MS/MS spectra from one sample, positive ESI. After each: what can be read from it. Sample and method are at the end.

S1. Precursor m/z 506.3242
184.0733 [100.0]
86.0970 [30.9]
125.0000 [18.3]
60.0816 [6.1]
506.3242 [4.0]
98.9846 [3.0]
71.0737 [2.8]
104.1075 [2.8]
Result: Level 3: LPC 17:2 | C25H48NO7P | [M+H]+. The chain is known only by its carbons and double bonds. Collision energy 27.5.
Fragment ions: 60.0816 C3H10N+ | 86.0970 C5H12N+ | 125.0000 C2H6O4P+ | 184.0733 C5H15NO4P+ | 506.3242 precursor

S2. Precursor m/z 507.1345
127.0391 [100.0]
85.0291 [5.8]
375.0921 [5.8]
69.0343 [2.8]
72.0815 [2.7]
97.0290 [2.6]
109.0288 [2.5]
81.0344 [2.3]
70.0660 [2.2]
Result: Likely formula C20H26O15 ([M+H]+, ion C20H27O15+). Confidence 0.98. Collision energy 27.5.
Fragment ions: 85.0291 C4H5O2+ | 127.0391 C6H7O3+ | 375.0921 C15H19O11+

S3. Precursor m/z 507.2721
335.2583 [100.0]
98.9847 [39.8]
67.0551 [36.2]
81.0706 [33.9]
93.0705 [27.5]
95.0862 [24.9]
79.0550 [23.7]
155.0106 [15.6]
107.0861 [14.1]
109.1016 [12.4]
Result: [M+H]+ of LPG 18:3, C24H43O9P. Confidence 0.90. Collision energy 27.5.
Fragment ions: 67.0551 C5H7+ | 79.0550 C6H7+ | 81.0706 C6H9+ | 93.0705 C7H9+ | 95.0862 C7H11+ | 98.9847 H4O4P+ | 107.0861 C8H11+ | 109.1016 C8H13+ | 155.0106 C3H8O5P+ | 335.2583 C21H35O3+

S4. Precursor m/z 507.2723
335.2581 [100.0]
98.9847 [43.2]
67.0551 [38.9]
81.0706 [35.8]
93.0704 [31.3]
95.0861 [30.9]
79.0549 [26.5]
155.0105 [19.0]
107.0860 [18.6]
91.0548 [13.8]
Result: [M+H]+ of LPG 18:3, C24H43O9P. Confidence 0.90. Collision energy 27.5.
Fragment ions: 67.0551 C5H7+ | 79.0549 C6H7+ | 81.0706 C6H9+ | 91.0548 C7H7+ | 93.0704 C7H9+ | 95.0861 C7H11+ | 98.9847 H4O4P+ | 107.0860 C8H11+ | 155.0105 C3H8O5P+ | 335.2581 C21H35O3+

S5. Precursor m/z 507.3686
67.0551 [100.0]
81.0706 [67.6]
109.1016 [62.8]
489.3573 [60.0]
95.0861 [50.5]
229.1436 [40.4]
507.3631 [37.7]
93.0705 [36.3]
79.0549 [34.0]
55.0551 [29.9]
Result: The ion is C30H51O6+. Confidence 0.99. Collision energy 27.5.
Fragment ions: 55.0551 C4H7+ | 67.0551 C5H7+ | 79.0549 C6H7+ | 81.0706 C6H9+ | 93.0705 C7H9+ | 95.0861 C7H11+ | 109.1016 C8H13+ | 229.1436 C12H21O4+ | 489.3573 C30H49O5+ loss of H2O

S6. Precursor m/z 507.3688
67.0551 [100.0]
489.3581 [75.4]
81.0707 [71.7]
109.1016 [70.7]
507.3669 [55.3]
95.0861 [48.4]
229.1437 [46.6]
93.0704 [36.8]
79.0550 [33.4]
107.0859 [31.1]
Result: The ion is C30H51O6+. Confidence 0.99. Collision energy 27.5.
Fragment ions: 67.0551 C5H7+ | 79.0550 C6H7+ | 81.0707 C6H9+ | 93.0704 C7H9+ | 95.0861 C7H11+ | 107.0859 C8H11+ | 109.1016 C8H13+ | 229.1437 C12H21O4+ | 489.3581 C30H49O5+ loss of H2O | 507.3669 precursor

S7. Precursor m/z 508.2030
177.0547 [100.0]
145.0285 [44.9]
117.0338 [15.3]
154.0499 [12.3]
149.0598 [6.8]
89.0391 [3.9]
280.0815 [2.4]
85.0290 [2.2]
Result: Likely formula C21H30O13 ([M+NH4]+, ion C21H34NO13+). Confidence 0.86. Collision energy 27.5.
Fragment ions: 117.0338 C8H5O+ | 145.0285 C9H5O2+ | 149.0598 C9H9O2+ | 154.0499 C7H8NO3+ | 177.0547 C10H9O3+

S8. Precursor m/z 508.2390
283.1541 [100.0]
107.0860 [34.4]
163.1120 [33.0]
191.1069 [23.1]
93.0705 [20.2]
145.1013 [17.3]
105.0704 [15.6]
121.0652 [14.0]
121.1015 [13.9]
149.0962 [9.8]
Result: Likely formula C22H34O12 ([M+NH4]+, ion C22H38NO12+). Confidence 0.73. Collision energy 27.5.
Fragment ions: 93.0705 C7H9+ | 105.0704 C8H9+ | 107.0860 C8H11+ | 121.0652 C8H9O+ | 121.1015 C9H13+ | 145.1013 C11H13+ | 149.0962 C10H13O+ | 163.1120 C11H15O+ | 191.1069 C12H15O2+ | 283.1541 C15H23O5+

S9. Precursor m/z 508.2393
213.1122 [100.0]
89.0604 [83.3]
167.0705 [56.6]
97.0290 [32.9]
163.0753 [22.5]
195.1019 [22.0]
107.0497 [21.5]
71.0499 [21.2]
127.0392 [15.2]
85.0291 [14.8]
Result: Likely formula C22H34O12 ([M+NH4]+, ion C22H38NO12+). Confidence 0.99. Collision energy 27.5.
Fragment ions: 71.0499 C4H7O+ | 85.0291 C4H5O2+ | 89.0604 C4H9O2+ | 97.0290 C5H5O2+ | 107.0497 C7H7O+ | 127.0392 C6H7O3+ | 163.0753 C10H11O2+ | 167.0705 C9H11O3+ | 195.1019 C11H15O3+ | 213.1122 C11H17O4+

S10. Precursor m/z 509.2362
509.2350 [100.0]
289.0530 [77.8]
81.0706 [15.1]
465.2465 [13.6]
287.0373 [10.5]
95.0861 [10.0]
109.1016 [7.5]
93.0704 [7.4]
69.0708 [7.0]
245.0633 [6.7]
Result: Likely formula C24H38O10 ([M+Na]+, ion C24H38NaO10+). Confidence 0.97. Collision energy 27.5.
Fragment ions: 69.0708 C5H9+ | 81.0706 C6H9+ | 93.0704 C7H9+ | 95.0861 C7H11+ | 109.1016 C8H13+ | 245.0633 C8H14NaO7+ | 287.0373 C9H12NaO9+ | 289.0530 C9H14NaO9+ | 465.2465 C23H38NaO8+ loss of CO2 | 509.2350 precursor

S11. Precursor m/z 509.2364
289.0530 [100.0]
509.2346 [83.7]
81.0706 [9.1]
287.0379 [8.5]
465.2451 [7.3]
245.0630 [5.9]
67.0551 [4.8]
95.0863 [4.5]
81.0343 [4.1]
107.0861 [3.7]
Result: Likely formula C24H38O10 ([M+Na]+, ion C24H38NaO10+). Confidence 0.97. Collision energy 27.5.
Fragment ions: 67.0551 C5H7+ | 81.0343 C5H5O+ | 81.0706 C6H9+ | 95.0863 C7H11+ | 245.0630 C8H14NaO7+ | 287.0379 C9H12NaO9+ | 289.0530 C9H14NaO9+ | 509.2346 precursor

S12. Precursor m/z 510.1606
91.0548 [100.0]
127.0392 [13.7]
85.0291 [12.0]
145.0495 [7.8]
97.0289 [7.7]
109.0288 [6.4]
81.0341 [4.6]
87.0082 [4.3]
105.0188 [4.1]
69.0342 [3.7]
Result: Likely formula C23H24O12 ([M+NH4]+, ion C23H28NO12+). Confidence 1.00. Collision energy 27.5.
Fragment ions: 81.0341 C5H5O+ | 85.0291 C4H5O2+ | 87.0082 C3H3O3+ | 91.0548 C7H7+ | 97.0289 C5H5O2+ | 105.0188 C3H5O4+ | 109.0288 C6H5O2+ | 127.0392 C6H7O3+ | 145.0495 C6H9O4+

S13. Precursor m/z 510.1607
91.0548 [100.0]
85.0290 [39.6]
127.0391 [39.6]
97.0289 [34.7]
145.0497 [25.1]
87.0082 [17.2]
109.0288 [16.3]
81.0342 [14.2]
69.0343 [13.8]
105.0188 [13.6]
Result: Likely formula C23H24O12 ([M+NH4]+, ion C23H28NO12+). Confidence 0.97. Collision energy 27.5.
Fragment ions: 69.0343 C4H5O+ | 81.0342 C5H5O+ | 85.0290 C4H5O2+ | 87.0082 C3H3O3+ | 91.0548 C7H7+ | 97.0289 C5H5O2+ | 105.0188 C3H5O4+ | 109.0288 C6H5O2+ | 127.0391 C6H7O3+ | 145.0497 C6H9O4+

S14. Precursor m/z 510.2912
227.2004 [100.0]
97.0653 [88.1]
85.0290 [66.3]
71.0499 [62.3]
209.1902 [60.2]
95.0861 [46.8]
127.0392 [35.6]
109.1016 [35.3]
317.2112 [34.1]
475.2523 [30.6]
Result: Likely formula C23H40O11 ([M+NH4]+, ion C23H44NO11+). Confidence 0.97. Collision energy 27.5.
Fragment ions: 71.0499 C4H7O+ | 85.0290 C4H5O2+ | 95.0861 C7H11+ | 97.0653 C6H9O+ | 109.1016 C8H13+ | 127.0392 C6H7O3+ | 209.1902 C14H25O+ | 227.2004 C14H27O2+ | 317.2112 C20H29O3+

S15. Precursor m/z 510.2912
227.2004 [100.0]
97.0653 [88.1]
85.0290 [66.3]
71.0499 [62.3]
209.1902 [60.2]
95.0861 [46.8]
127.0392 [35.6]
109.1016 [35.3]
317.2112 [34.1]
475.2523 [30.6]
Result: Likely formula C23H40O11 ([M+NH4]+, ion C23H44NO11+). Confidence 0.97. Collision energy 27.5.
Fragment ions: 71.0499 C4H7O+ | 85.0290 C4H5O2+ | 95.0861 C7H11+ | 97.0653 C6H9O+ | 109.1016 C8H13+ | 127.0392 C6H7O3+ | 209.1902 C14H25O+ | 227.2004 C14H27O2+ | 317.2112 C20H29O3+

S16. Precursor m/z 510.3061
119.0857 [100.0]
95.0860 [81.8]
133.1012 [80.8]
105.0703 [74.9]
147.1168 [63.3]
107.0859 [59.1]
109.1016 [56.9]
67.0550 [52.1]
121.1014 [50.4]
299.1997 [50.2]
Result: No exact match. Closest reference: a known compound, CC(=O)OC1CC2C3(C)CCC(OC(=O)CC(=O)O)C(C)(C)C3CCC2(C)C2(C)CCC(C3(C)CCC(=O)O3)C12 ([M+NH4]+ 578.3687), shifted by -68.0626 (-C5H8). Formula C27H40O8, [M+NH4]+. The formula is firmer than the structure. Collision energy 27.5.
Fragment ions: 67.0550 C5H7+ | 95.0860 C7H11+ | 105.0703 C8H9+ | 107.0859 C8H11+ | 109.1016 C8H13+ | 119.0857 C9H11+ | 121.1014 C9H13+ | 133.1012 C10H13+ | 147.1168 C11H15+

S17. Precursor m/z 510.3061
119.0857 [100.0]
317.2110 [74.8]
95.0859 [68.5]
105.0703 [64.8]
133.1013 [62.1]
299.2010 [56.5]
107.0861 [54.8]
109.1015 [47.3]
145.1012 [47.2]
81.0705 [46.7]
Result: Likely formula C27H40O8 ([M+NH4]+, ion C27H44NO8+). Likely class: Prenol lipids. Confidence 0.99. Collision energy 27.5.
Fragment ions: 81.0705 C6H9+ | 95.0859 C7H11+ | 105.0703 C8H9+ | 107.0861 C8H11+ | 109.1015 C8H13+ | 119.0857 C9H11+ | 133.1013 C10H13+ | 145.1012 C11H13+ | 299.2010 C20H27O2+ | 317.2110 C20H29O3+

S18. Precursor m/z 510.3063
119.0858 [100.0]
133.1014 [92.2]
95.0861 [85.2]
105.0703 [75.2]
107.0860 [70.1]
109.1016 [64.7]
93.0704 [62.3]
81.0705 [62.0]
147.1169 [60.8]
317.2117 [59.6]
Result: Likely formula C27H40O8 ([M+NH4]+, ion C27H44NO8+). Likely class: Prenol lipids. Confidence 0.99. Collision energy 27.5.
Fragment ions: 81.0705 C6H9+ | 93.0704 C7H9+ | 95.0861 C7H11+ | 105.0703 C8H9+ | 107.0860 C8H11+ | 109.1016 C8H13+ | 119.0858 C9H11+ | 133.1014 C10H13+ | 147.1169 C11H15+ | 317.2117 C20H29O3+

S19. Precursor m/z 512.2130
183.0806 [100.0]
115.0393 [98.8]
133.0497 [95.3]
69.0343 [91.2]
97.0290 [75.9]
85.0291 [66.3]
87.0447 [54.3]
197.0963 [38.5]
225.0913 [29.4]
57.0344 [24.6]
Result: The ion is C24H34NO11+. Confidence 0.99. Collision energy 27.5.
Fragment ions: 57.0344 C3H5O+ | 69.0343 C4H5O+ | 85.0291 C4H5O2+ | 87.0447 C4H7O2+ | 97.0290 C5H5O2+ | 115.0393 C5H7O3+ | 133.0497 C5H9O4+ | 183.0806 C13H11O+ | 197.0963 C14H13O+ | 225.0913 C15H13O2+

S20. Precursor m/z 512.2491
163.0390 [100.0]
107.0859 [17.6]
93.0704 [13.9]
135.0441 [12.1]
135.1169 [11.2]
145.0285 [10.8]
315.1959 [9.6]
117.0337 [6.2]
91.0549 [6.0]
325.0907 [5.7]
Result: Likely formula C25H34O10 ([M+NH4]+, ion C25H38NO10+). Confidence 0.98. Collision energy 27.5.
Fragment ions: 91.0549 C7H7+ | 93.0704 C7H9+ | 107.0859 C8H11+ | 117.0337 C8H5O+ | 135.0441 C8H7O2+ | 135.1169 C10H15+ | 145.0285 C9H5O2+ | 163.0390 C9H7O3+ | 315.1959 C20H27O3+

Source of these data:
Study organism: Solidago canadensis
MS platform: Q Exactive
Project: Reference metabolome of Solidago canadensis, several tissues, redundant spectra removed
